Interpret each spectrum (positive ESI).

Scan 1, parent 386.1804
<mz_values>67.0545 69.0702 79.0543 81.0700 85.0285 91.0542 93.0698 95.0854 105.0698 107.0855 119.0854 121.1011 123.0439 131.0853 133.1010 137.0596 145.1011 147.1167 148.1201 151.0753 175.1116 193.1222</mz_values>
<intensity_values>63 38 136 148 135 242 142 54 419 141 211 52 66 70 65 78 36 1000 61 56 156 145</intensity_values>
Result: Ion C18H28NO8+, likely [M+NH4]+ of C18H24O8; structure open. Class: Organooxygen compounds. RT 4.3 min.
Fragment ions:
  m/z 193.1222 C12H17O2+
  m/z 175.1116 C12H15O+
  m/z 151.0753 C9H11O2+
  m/z 147.1167 C11H15+
  m/z 137.0596 C8H9O2+
  m/z 133.1010 C10H13+
  m/z 131.0853 C10H11+
  m/z 123.0439 C7H7O2+
  m/z 121.1011 C9H13+
  m/z 119.0854 C9H11+
  m/z 107.0855 C8H11+
  m/z 105.0698 C8H9+
  m/z 95.0854 C7H11+
  m/z 93.0698 C7H9+
  m/z 91.0542 C7H7+
  m/z 85.0285 C4H5O2+
  m/z 81.0700 C6H9+
  m/z 79.0543 C6H7+
  m/z 67.0545 C5H7+

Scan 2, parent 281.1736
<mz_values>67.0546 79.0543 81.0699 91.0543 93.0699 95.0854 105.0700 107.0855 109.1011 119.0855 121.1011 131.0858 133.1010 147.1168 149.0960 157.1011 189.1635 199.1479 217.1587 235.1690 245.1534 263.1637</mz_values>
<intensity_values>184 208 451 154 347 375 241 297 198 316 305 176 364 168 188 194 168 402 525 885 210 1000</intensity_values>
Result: The ion is C16H25O4+. RT 4.3 min.
Fragment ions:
  m/z 263.1637 C16H23O3+ loss of H2O
  m/z 245.1534 C16H21O2+ loss of 2 H2O
  m/z 235.1690 C15H23O2+ loss of CH2O2
  m/z 217.1587 C15H21O+ loss of CH2O2 + H2O
  m/z 199.1479 C15H19+ loss of CH6O4
  m/z 189.1635 C14H21+ loss of C2H4O4
  m/z 149.0960 C10H13O+
  m/z 147.1168 C11H15+
  m/z 133.1010 C10H13+
  m/z 131.0858 C10H11+
  m/z 121.1011 C9H13+
  m/z 119.0855 C9H11+
  m/z 109.1011 C8H13+
  m/z 107.0855 C8H11+
  m/z 105.0700 C8H9+
  m/z 95.0854 C7H11+
  m/z 93.0699 C7H9+
  m/z 91.0543 C7H7+
  m/z 81.0699 C6H9+
  m/z 79.0543 C6H7+
  m/z 67.0546 C5H7+

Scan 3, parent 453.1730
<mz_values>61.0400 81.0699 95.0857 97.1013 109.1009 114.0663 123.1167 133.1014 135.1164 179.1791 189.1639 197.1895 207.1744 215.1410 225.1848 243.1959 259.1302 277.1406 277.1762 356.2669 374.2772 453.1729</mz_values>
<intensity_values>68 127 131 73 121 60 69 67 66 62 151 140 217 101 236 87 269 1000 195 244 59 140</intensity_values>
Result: Ion C20H30NaO10+, likely [M+Na]+ of C20H30O10; structure open. RT 4.3 min.
Fragment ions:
  m/z 453.1729 precursor
  m/z 277.1762 C15H26NaO3+
  m/z 277.1406 C14H22NaO4+
  m/z 259.1302 C14H20NaO3+
  m/z 243.1959 C14H27O3+
  m/z 225.1848 C14H25O2+
  m/z 215.1410 C13H20NaO+
  m/z 207.1744 C14H23O+
  m/z 197.1895 C13H25O+
  m/z 189.1639 C14H21+
  m/z 179.1791 C13H23+
  m/z 135.1164 C10H15+
  m/z 133.1014 C10H13+
  m/z 123.1167 C9H15+
  m/z 109.1009 C8H13+
  m/z 97.1013 C7H13+
  m/z 95.0857 C7H11+
  m/z 81.0699 C6H9+

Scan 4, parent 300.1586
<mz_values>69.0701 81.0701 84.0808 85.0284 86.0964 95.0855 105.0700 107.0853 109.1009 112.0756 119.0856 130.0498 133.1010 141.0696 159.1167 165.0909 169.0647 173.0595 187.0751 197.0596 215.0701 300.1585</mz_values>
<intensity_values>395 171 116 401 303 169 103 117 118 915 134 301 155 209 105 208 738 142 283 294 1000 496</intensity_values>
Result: The ion is C18H22NO3+. RT 4.3 min.
Fragment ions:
  m/z 300.1585 precursor
  m/z 215.0701 C13H11O3+ loss of C5H11N
  m/z 197.0596 C13H9O2+
  m/z 187.0751 C12H11O2+
  m/z 173.0595 C11H9O2+
  m/z 169.0647 C12H9O+
  m/z 165.0909 C10H13O2+
  m/z 159.1167 C12H15+
  m/z 141.0696 C11H9+
  m/z 133.1010 C10H13+
  m/z 130.0498 C5H8NO3+
  m/z 119.0856 C9H11+
  m/z 112.0756 C6H10NO+
  m/z 109.1009 C8H13+
  m/z 107.0853 C8H11+
  m/z 105.0700 C8H9+
  m/z 95.0855 C7H11+
  m/z 86.0964 C5H12N+
  m/z 85.0284 C4H5O2+
  m/z 84.0808 C5H10N+
  m/z 81.0701 C6H9+
  m/z 69.0701 C5H9+

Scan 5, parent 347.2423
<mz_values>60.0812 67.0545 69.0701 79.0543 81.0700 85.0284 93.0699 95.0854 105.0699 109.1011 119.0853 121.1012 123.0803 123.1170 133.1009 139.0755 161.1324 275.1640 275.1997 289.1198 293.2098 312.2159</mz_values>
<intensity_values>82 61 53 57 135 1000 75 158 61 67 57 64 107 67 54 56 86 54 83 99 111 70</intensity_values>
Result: Ion C18H35O6+, likely [M+H]+ of C18H34O6; structure open. RT 4.3 min.
Fragment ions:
  m/z 293.2098 C18H29O3+ loss of 3 H2O
  m/z 275.1997 C18H27O2+ loss of H8O4
  m/z 161.1324 C12H17+
  m/z 139.0755 C8H11O2+
  m/z 133.1009 C10H13+
  m/z 123.1170 C9H15+
  m/z 123.0803 C8H11O+
  m/z 121.1012 C9H13+
  m/z 119.0853 C9H11+
  m/z 109.1011 C8H13+
  m/z 105.0699 C8H9+
  m/z 95.0854 C7H11+
  m/z 93.0699 C7H9+
  m/z 85.0284 C4H5O2+
  m/z 81.0700 C6H9+
  m/z 79.0543 C6H7+
  m/z 69.0701 C5H9+
  m/z 67.0545 C5H7+

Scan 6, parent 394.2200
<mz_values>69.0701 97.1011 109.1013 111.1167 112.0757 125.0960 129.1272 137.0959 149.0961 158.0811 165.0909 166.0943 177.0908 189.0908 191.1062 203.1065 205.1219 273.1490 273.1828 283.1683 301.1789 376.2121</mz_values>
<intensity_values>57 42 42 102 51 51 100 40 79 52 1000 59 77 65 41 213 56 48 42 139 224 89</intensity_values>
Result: The ion is C21H32NO6+. RT 4.3 min.
Fragment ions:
  m/z 376.2121 C21H30NO5+ loss of H2O
  m/z 301.1789 C19H25O3+ loss of C2H7NO3
  m/z 283.1683 C19H23O2+
  m/z 273.1490 C17H21O3+
  m/z 205.1219 C13H17O2+
  m/z 203.1065 C13H15O2+
  m/z 191.1062 C12H15O2+
  m/z 189.0908 C12H13O2+
  m/z 177.0908 C11H13O2+
  m/z 165.0909 C10H13O2+
  m/z 158.0811 C7H12NO3+
  m/z 149.0961 C10H13O+
  m/z 129.1272 C8H17O+
  m/z 125.0960 C8H13O+
  m/z 112.0757 C6H10NO+
  m/z 111.1167 C8H15+
  m/z 109.1013 C8H13+
  m/z 97.1011 C7H13+
  m/z 69.0701 C5H9+

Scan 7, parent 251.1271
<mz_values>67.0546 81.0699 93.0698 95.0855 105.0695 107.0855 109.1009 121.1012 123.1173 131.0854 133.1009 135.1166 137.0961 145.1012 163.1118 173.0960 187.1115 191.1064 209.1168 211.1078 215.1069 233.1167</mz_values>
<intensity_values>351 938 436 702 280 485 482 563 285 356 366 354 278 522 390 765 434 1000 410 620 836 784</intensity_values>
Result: The ion is C14H19O4+. RT 4.3 min.
Fragment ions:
  m/z 233.1167 C14H17O3+ loss of H2O
  m/z 215.1069 C14H15O2+ loss of 2 H2O
  m/z 209.1168 C12H17O3+ loss of C2H2O
  m/z 191.1064 C12H15O2+ loss of C2H4O2
  m/z 187.1115 C13H15O+ loss of CH2O2 + H2O
  m/z 173.0960 C12H13O+ loss of C2H6O3
  m/z 163.1118 C11H15O+ loss of C3H4O3
  m/z 145.1012 C11H13+
  m/z 137.0961 C9H13O+
  m/z 135.1166 C10H15+
  m/z 133.1009 C10H13+
  m/z 131.0854 C10H11+
  m/z 123.1173 C9H15+
  m/z 121.1012 C9H13+
  m/z 109.1009 C8H13+
  m/z 107.0855 C8H11+
  m/z 105.0695 C8H9+
  m/z 95.0855 C7H11+
  m/z 93.0698 C7H9+
  m/z 81.0699 C6H9+
  m/z 67.0546 C5H7+

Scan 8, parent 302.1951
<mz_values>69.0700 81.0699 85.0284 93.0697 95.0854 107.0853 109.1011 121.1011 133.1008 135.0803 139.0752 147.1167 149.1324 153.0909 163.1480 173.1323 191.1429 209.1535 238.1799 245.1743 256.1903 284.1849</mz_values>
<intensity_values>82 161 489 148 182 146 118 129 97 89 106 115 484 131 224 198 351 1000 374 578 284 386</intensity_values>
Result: Ion C15H28NO5+, likely [M+H]+ of C15H27NO5; structure open. RT 4.4 min.
Chance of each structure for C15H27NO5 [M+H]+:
  O=C(O)CCCCCCCCCCCC(=O)NCC(=O)O (in silico): 0.22
  other: 0.78
Fragment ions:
  m/z 284.1849 C15H26NO4+ loss of H2O
  m/z 256.1903 C14H26NO3+ loss of CH2O2
  m/z 245.1743 C13H25O4+ loss of C2H3NO
  m/z 238.1799 C14H24NO2+ loss of CH2O2 + H2O
  m/z 209.1535 C13H21O2+ loss of C2H7NO3
  m/z 191.1429 C13H19O+
  m/z 173.1323 C13H17+
  m/z 163.1480 C12H19+
  m/z 153.0909 C9H13O2+
  m/z 149.1324 C11H17+
  m/z 147.1167 C11H15+
  m/z 139.0752 C8H11O2+
  m/z 135.0803 C9H11O+
  m/z 133.1008 C10H13+
  m/z 121.1011 C9H13+
  m/z 109.1011 C8H13+
  m/z 107.0853 C8H11+
  m/z 95.0854 C7H11+
  m/z 93.0697 C7H9+
  m/z 85.0284 C4H5O2+
  m/z 81.0699 C6H9+
  m/z 69.0700 C5H9+

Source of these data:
Organism: Homo sapiens
Acquired on: Q Exactive
Preparation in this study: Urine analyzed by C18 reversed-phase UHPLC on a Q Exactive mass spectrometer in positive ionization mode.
Material: urine
Method: C18 RP-UHPLC positive mode, Q Exactive
Clinical group: type 1 diabetes
Dataset: SEED Grants - - Urine
